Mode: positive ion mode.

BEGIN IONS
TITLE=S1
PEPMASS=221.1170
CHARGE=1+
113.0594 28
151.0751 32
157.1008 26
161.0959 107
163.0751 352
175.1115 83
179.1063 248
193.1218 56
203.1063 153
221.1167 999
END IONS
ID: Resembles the [M+H-H2O]+ spectrum of Gamma-CEHC (Cc1c(O)cc2c(c1C)OC(C)(CCC(=O)O)CC2, m/z 247.1329); the precursor differs by -C2H2. Ion formula C13H17O3+. The scaffold is a hypothesis. Elutes at 3.9 min.
Annotated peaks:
  221.1167 = C13H17O3+ precursor
  203.1063 = C13H15O2+ (loss of H2O)
  193.1218 = C12H17O2+ (loss of CO)
  179.1063 = C11H15O2+ (loss of C2H2O)
  175.1115 = C12H15O+ (loss of CH2O2)
  163.0751 = C10H11O2+ (loss of C3H6O)
  161.0959 = C11H13O+ (loss of C2H4O2)
  157.1008 = C12H13+ (loss of CH2O2 + H2O)
  151.0751 = C9H11O2+ (loss of C4H6O)
  113.0594 = C6H9O2+

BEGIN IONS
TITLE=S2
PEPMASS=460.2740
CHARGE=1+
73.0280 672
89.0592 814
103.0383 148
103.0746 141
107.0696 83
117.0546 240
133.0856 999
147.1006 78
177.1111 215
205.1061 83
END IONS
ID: Likely formula C19H38O11 ([M+NH4]+, ion C19H42NO11+). Likely class: Carboxylic acids and derivatives. Estimated probability 0.93. Elutes at 4.1 min.
Possible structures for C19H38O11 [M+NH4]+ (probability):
  O=COCCOCCOCCOCCOCCOCCOCCOCCOCCO (in silico) (21%)
  something else (79%)
Annotated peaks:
  205.1061 = C9H17O5+
  177.1111 = C8H17O4+
  147.1006 = C7H15O3+
  133.0856 = C6H13O3+
  117.0546 = C5H9O3+
  107.0696 = C4H11O3+
  103.0746 = C5H11O2+
  103.0383 = C4H7O3+
  89.0592 = C4H9O2+
  73.0280 = C3H5O2+

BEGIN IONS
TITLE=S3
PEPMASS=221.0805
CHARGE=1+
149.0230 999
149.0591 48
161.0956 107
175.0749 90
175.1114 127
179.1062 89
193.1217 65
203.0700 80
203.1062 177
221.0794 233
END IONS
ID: Ion formula C12H13O4+; adduct and structure open. Estimated probability 1.00. Elutes at 4.4 min.
Annotated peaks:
  221.0794 = C12H13O4+ precursor
  203.0700 = C12H11O3+ (loss of H2O)
  175.0749 = C11H11O2+ (loss of CH2O2)
  149.0591 = C9H9O2+ (loss of C3H4O2)
  149.0230 = C8H5O3+ (loss of C4H8O)

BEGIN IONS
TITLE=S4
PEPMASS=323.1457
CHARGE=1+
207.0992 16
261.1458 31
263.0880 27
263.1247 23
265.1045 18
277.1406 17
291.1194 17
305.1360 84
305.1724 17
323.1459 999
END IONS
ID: Likely formula C15H24O6 ([M+Na]+, ion C15H24NaO6+). Estimated probability 0.95. Elutes at 4.7 min.
Annotated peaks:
  323.1459 = C15H24NaO6+ precursor
  305.1360 = C15H22NaO5+ (loss of H2O)
  291.1194 = C14H20NaO5+ (loss of CH4O)
  277.1406 = C14H22NaO4+ (loss of CH2O2)
  265.1045 = C12H18NaO5+ (loss of C3H6O)
  263.1247 = C13H20NaO4+ (loss of C2H4O2)
  263.0880 = C12H16NaO5+ (loss of C3H8O)
  261.1458 = C14H22NaO3+ (loss of CH2O3)
  207.0992 = C10H16NaO3+

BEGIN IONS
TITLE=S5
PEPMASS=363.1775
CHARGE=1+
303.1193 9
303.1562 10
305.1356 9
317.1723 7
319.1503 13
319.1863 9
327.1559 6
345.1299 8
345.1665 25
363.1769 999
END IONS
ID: Likely formula C18H28O6 ([M+Na]+, ion C18H28NaO6+). Estimated probability 0.95. Elutes at 5.5 min.
Annotated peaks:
  363.1769 = C18H28NaO6+ precursor
  345.1665 = C18H26NaO5+ (loss of H2O)
  319.1863 = C17H28NaO4+ (loss of CO2)
  319.1503 = C16H24NaO5+ (loss of C2H4O)
  317.1723 = C17H26NaO4+ (loss of CH2O2)
  305.1356 = C15H22NaO5+ (loss of C3H6O)
  303.1562 = C16H24NaO4+ (loss of C2H4O2)
  303.1193 = C15H20NaO5+ (loss of C3H8O)

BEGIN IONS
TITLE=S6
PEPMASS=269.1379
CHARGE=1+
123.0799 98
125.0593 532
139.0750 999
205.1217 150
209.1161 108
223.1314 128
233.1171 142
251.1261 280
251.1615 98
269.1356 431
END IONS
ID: Ion formula C14H21O5+; adduct and structure open. Estimated probability 0.99. Elutes at 5.7 min.
Annotated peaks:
  269.1356 = C14H21O5+ precursor
  233.1171 = C14H17O3+ (loss of 2 H2O)
  223.1314 = C13H19O3+ (loss of CH2O2)
  209.1161 = C12H17O3+ (loss of C2H4O2)
  205.1217 = C13H17O2+ (loss of CH2O2 + H2O)
  139.0750 = C8H11O2+
  125.0593 = C7H9O2+
  123.0799 = C8H11O+

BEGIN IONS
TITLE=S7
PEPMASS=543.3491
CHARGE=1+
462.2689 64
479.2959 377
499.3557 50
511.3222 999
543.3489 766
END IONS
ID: Not annotated. Elutes at 5.9 min.

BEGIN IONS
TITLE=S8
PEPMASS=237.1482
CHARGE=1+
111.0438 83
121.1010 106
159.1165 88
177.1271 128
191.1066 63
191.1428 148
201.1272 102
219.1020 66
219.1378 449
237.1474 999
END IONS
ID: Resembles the [M+H]+ spectrum of Valerenic acid (CC(=CC1CCC(C)C2CCC(C)=C12)C(=O)O, m/z 235.1693); the precursor differs by +O -CH2. That gives C14H20O3 ([M+H]+). The scaffold is a hypothesis. Elutes at 6.1 min.
Annotated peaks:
  237.1474 = C14H21O3+ precursor
  219.1378 = C14H19O2+ (loss of H2O)
  201.1272 = C14H17O+ (loss of 2 H2O)
  191.1428 = C13H19O+ (loss of CH2O2)
  191.1066 = C12H15O2+ (loss of C2H6O)
  159.1165 = C12H15+ (loss of C2H6O3)
  121.1010 = C9H13+
  111.0438 = C6H7O2+

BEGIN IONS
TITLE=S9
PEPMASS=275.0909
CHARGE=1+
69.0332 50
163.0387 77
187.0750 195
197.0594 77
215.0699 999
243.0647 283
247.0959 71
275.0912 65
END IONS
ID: Ion formula C15H15O5+; adduct and structure open. Estimated probability 1.00. Elutes at 6.5 min.
Annotated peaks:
  275.0912 = C15H15O5+ precursor
  247.0959 = C14H15O4+ (loss of CO)
  243.0647 = C14H11O4+ (loss of CH4O)
  215.0699 = C13H11O3+ (loss of C2H4O2)
  197.0594 = C13H9O2+ (loss of C2H6O3)
  187.0750 = C12H11O2+ (loss of C3H4O3)
  163.0387 = C9H7O3+
  69.0332 = C4H5O+

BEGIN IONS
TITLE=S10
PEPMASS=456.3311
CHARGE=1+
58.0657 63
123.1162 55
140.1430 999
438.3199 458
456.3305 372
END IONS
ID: Likely formula C25H45NO6 ([M+H]+, ion C25H46NO6+). Likely class: Fatty Acyls. Estimated probability 0.90. Elutes at 6.6 min.
Annotated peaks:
  456.3305 = C25H46NO6+ precursor
  438.3199 = C25H44NO5+ (loss of H2O)
  140.1430 = C9H18N+
  123.1162 = C9H15+
  58.0657 = C3H8N+

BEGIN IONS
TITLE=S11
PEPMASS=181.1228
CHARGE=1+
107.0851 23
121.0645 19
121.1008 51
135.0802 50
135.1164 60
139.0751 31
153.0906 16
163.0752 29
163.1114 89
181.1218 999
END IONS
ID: Ion formula C11H17O2+; adduct and structure open. Estimated probability 1.00. Elutes at 6.8 min.
Possible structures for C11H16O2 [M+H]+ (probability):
  Dihydroactinidiolide, CC1(C)CCCC2(C)OC(=O)C=C12 (27%)
  4,4-dimethyl-2-(2-oxopropyl)cyclohex-2-en-1-one, CC(=O)CC1=CC(C)(C)CCC1=O (3%)
  something else (70%)
Annotated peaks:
  181.1218 = C11H17O2+ precursor
  163.1114 = C11H15O+ (loss of H2O)
  153.0906 = C9H13O2+ (loss of C2H4)
  139.0751 = C8H11O2+ (loss of C3H6)
  135.1164 = C10H15+ (loss of CH2O2)
  135.0802 = C9H11O+ (loss of C2H6O)
  121.1008 = C9H13+ (loss of C2H4O2)
  121.0645 = C8H9O+ (loss of C3H8O)
  107.0851 = C8H11+ (loss of C3H6O2)

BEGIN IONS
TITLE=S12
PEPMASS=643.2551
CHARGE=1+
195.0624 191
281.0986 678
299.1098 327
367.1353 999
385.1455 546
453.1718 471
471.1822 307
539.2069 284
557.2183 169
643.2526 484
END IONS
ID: Ion formula C28H44NaO15+; adduct and structure open. Likely class: Carboxylic acids and derivatives. Estimated probability 1.00. Elutes at 7.7 min.
Annotated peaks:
  643.2526 = C28H44NaO15+ precursor
  557.2183 = C24H38NaO13+ (loss of C4H6O2)
  539.2069 = C24H36NaO12+
  471.1822 = C20H32NaO11+
  453.1718 = C20H30NaO10+
  385.1455 = C16H26NaO9+
  367.1353 = C16H24NaO8+
  299.1098 = C12H20NaO7+
  281.0986 = C12H18NaO6+
  195.0624 = C8H12NaO4+

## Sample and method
Source given for the study: environmental samples
Acquired on: LTQ Orbitrap Elite
Study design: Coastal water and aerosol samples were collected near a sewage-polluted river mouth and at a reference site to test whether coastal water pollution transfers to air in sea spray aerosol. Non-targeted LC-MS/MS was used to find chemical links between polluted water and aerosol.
Run details: material: sea spray aerosol on filter
Data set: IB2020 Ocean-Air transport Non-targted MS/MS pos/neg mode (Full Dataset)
Keywords: Non-targted MS/MS, DOM, Aerosols, Anthropogenic pollution
Accession: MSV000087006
